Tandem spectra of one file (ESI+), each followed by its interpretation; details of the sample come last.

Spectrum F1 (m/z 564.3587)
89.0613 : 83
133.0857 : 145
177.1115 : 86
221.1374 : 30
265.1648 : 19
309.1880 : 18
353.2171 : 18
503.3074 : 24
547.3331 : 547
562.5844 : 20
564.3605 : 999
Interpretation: C24H50O13, seen as [M+NH4]+; assigned to dodecaethylene glycol, OCCOCCOCCOCCOCCOCCOCCOCCOCCOCCOCCOCCO. RT = 0.4 min.
Peak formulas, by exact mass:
  564.3605 precursor
  547.3331 C24H51O13+
  503.3074 C22H47O12+ (piece *OCCOCCOCCOCCOCCOCCOCCOCCOCCOCCOCCO)
  221.1374 C10H21O5+ (piece *CCOCCOCCOCCOCCO)
  177.1115 C8H17O4+ (piece *CCOCCOCCOCCO)
  133.0857 C6H13O3+ (piece *CCOCCOCCO)
Chance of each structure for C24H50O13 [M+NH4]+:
  0.95 dodecaethylene glycol, OCCOCCOCCOCCOCCOCCOCCOCCOCCOCCOCCOCCO
  0.05 something else

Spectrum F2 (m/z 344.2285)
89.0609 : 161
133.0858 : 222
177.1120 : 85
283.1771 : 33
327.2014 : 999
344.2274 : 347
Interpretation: C14H30O8, seen as [M+NH4]+; assigned to heptaethylene glycol, OCCOCCOCCOCCOCCOCCOCCO. RT = 0.4 min.
Peak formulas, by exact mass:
  344.2274 precursor
  327.2014 C14H31O8+
  177.1120 C8H17O4+ (piece *CCOCCOCCOCCO)
  133.0858 C6H13O3+ (piece *CCOCCOCCO)
Chance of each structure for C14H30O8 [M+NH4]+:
  0.96 heptaethylene glycol, OCCOCCOCCOCCOCCOCCOCCO
  0.04 something else

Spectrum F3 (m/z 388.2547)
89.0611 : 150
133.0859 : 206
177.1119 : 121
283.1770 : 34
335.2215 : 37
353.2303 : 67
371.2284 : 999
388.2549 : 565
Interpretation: C16H34O9, seen as [M+NH4]+; assigned to Octaethylene glycol, OCCOCCOCCOCCOCCOCCOCCOCCO. Class: Organooxygen compounds. RT = 0.4 min.
Peak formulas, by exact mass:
  388.2549 precursor
  371.2284 C16H35O9+
  177.1119 C8H17O4+ (piece *CCOCCOCCOCCO)
  133.0859 C6H13O3+ (piece *CCOCCOCCO)
Chance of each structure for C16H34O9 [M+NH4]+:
  0.90 Octaethylene glycol, OCCOCCOCCOCCOCCOCCOCCOCCO
  0.10 something else

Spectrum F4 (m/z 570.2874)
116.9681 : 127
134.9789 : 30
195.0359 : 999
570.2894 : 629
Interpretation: Not annotated. RT = 0.6 min

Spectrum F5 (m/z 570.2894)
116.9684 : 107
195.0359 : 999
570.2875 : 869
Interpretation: Not annotated. RT = 0.7 min

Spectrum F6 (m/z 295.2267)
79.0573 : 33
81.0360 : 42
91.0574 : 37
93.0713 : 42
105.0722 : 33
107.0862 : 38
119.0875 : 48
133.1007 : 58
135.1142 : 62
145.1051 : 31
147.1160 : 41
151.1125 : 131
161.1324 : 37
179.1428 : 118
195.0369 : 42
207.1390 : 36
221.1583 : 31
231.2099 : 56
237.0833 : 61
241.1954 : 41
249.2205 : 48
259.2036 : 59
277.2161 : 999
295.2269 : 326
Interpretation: The ion is C18H31O3+. RT = 0.8 min.
Peak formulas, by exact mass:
  295.2269 precursor
  277.2161 C18H29O2+
  249.2205 C17H29O+
  241.1954 C18H25+
  231.2099 C17H27+
  179.1428 C12H19O+
  151.1125 C10H15O+
  147.1160 C11H15+
  133.1007 C10H13+

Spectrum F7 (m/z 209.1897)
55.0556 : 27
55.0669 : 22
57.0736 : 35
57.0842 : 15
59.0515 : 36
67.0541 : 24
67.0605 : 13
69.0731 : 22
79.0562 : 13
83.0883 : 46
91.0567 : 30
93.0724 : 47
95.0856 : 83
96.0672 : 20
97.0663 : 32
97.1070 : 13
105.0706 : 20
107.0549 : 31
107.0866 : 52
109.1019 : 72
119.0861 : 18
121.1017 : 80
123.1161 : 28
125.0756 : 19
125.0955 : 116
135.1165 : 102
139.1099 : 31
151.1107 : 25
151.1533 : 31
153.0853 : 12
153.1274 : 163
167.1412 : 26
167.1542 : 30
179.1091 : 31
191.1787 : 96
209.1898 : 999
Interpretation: The ion is C14H25O+. RT = 0.8 min.
Peak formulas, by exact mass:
  209.1898 precursor
  191.1787 C14H23+
  153.1274 C10H17O+
  135.1165 C10H15+
  125.0955 C8H13O+
  123.1161 C9H15+
  121.1017 C9H13+
  109.1019 C8H13+
  107.0866 C8H11+
  105.0706 C8H9+
  95.0856 C7H11+
  67.0541 C5H7+
Chance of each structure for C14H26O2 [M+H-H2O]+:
  0.16 2,4,7,9-Tetramethyl-5-decyne-4,7-diol, CC(C)CC(C)(O)C#CC(C)(O)CC(C)C
  0.84 something else

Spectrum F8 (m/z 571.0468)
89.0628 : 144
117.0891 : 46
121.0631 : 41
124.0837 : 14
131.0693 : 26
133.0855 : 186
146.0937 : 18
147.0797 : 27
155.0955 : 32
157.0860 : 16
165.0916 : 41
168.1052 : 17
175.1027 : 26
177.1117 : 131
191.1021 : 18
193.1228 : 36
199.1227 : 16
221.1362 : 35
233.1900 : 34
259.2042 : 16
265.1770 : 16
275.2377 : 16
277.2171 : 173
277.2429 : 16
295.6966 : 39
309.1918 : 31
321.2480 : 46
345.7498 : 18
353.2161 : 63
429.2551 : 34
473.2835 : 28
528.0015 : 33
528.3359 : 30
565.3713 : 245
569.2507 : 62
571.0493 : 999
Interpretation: No confident match or formula. RT = 0.8 min

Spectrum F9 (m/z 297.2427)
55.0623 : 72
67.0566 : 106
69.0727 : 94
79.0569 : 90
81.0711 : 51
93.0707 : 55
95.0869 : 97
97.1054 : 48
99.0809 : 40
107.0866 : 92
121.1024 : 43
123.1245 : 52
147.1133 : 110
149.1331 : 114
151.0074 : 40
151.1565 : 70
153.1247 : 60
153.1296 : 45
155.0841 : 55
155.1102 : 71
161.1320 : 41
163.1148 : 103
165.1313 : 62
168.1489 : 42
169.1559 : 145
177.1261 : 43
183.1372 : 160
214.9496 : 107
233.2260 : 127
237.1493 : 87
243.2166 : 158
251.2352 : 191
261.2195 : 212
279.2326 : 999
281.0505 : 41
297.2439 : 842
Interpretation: The ion is C18H33O3+. RT = 0.9 min.
Peak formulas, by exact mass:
  297.2439 precursor
  279.2326 C18H31O2+
  233.2260 C17H29+
  183.1372 C11H19O2+
  161.1320 C12H17+
  149.1331 C11H17+
  107.0866 C8H11+
  99.0809 C6H11O+
  93.0707 C7H9+

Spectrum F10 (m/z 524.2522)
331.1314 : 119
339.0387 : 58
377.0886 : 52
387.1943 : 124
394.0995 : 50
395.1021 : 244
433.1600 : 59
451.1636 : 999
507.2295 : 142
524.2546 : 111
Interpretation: Unassigned. RT = 1.0 min

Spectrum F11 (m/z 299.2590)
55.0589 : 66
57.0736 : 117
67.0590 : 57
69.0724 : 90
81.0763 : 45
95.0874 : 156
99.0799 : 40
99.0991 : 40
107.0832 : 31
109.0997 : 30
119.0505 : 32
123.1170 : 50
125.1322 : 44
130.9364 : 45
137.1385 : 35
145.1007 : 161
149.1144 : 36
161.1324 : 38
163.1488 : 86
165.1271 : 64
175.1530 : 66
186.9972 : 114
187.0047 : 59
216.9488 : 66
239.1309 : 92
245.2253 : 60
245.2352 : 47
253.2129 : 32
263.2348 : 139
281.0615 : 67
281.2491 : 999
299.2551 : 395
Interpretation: Ion C18H35O3+, likely [M+H]+ of C18H34O3; structure open. RT = 1.0 min.
Peak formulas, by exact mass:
  299.2551 precursor
  281.2491 C18H33O2+
  245.2253 C18H29+
  163.1488 C12H19+
  145.1007 C11H13+
  125.1322 C9H17+
  123.1170 C9H15+
Chance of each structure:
  0.08 10-Oxooctadecanoic acid, CCCCCCCCC(=O)CCCCCCCCC(=O)O as [M+H]+
  0.04 12-Oxooctadecanoic acid, CCCCCCC(=O)CCCCCCCCCCC(=O)O as [M+H]+
  0.03 9,10-Dihydroxystearic acid, CCCCCCCCC(O)C(O)CCCCCCCC(=O)O as [M+H-H2O]+
  0.85 something else

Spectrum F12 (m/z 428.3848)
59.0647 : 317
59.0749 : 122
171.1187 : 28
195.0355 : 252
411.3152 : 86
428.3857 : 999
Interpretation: Not annotated. RT = 1.3 min

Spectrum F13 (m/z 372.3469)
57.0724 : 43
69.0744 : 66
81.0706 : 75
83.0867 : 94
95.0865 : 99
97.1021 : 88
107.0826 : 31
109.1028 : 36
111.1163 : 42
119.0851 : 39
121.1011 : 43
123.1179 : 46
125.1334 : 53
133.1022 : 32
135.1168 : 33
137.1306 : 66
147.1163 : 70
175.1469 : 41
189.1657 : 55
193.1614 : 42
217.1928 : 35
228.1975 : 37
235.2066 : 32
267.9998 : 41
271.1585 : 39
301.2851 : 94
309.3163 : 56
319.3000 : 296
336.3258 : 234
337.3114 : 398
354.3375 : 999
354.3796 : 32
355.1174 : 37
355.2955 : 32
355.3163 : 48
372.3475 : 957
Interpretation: Ion C22H46NO3+, likely [M+H]+ of C22H45NO3; structure open. RT = 1.5 min.
Peak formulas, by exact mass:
  372.3475 precursor
  354.3375 C22H44NO2+
  337.3114 C22H41O2+
  336.3258 C22H42NO+
  319.3000 C22H39O+
  309.3163 C21H41O+
  147.1163 C11H15+
  125.1334 C9H17+
  123.1179 C9H15+
  121.1011 C9H13+
  111.1163 C8H15+
  97.1021 C7H13+
  95.0865 C7H11+
  81.0706 C6H9+

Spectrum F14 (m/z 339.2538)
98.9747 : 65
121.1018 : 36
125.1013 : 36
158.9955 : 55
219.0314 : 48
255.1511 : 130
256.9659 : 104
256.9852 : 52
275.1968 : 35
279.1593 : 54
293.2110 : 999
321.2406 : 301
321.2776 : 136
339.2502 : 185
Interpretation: The ion is C20H35O4+. RT = 1.5 min.
Peak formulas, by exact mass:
  339.2502 precursor
  293.2110 C18H29O3+

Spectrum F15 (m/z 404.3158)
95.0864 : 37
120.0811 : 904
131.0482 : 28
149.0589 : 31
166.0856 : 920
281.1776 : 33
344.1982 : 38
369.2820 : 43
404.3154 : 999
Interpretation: Level 2: Phe-C16:0 | C25H41NO3 | [M+H]+ | CCCCCCCCCCCCCCCC(=O)NC(Cc1ccccc1)C(=O)O The isomer FA 16:0 amide of phenylalanine fits about as well. RT = 1.7 min.
Peak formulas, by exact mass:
  404.3154 precursor
  166.0856 C9H12NO2+
  149.0589 C9H9O2+
  120.0811 C8H10N+
  95.0864 C7H11+

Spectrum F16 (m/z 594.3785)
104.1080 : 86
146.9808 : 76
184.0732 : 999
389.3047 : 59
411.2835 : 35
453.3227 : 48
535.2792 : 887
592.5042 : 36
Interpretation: The ion is C29H57NO9P+. RT = 1.8 min.
Peak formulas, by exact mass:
  453.3227 C26H45O6+
  184.0732 C5H15NO4P+
  104.1080 C5H14NO+

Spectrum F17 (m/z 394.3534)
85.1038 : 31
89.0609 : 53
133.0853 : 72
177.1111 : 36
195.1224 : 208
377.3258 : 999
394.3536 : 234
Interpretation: Ion C21H48NO5+, likely [M+NH4]+ of C21H44O5; structure open. RT = 1.8 min.
Peak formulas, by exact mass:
  394.3536 precursor
  377.3258 C21H45O5+
  195.1224 C8H19O5+
Chance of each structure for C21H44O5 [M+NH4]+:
  0.26 2-[2-[2-(2-tridecoxyethoxy)ethoxy]ethoxy]ethanol, CCCCCCCCCCCCCOCCOCCOCCOCCO
  0.03 2-[2-[2-[2-(11-methyldodecoxy)ethoxy]ethoxy]ethoxy]ethanol, CC(C)CCCCCCCCCCOCCOCCOCCOCCO
  0.71 something else

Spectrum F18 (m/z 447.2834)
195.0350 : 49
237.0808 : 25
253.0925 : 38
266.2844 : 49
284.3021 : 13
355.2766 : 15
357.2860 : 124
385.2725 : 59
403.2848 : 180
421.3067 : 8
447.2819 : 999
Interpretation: No confident match or formula. RT = 2.0 min

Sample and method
Source given for the study: Homo sapiens/Rattus norvegicus
Sample: method: QTOF positive mode
Title: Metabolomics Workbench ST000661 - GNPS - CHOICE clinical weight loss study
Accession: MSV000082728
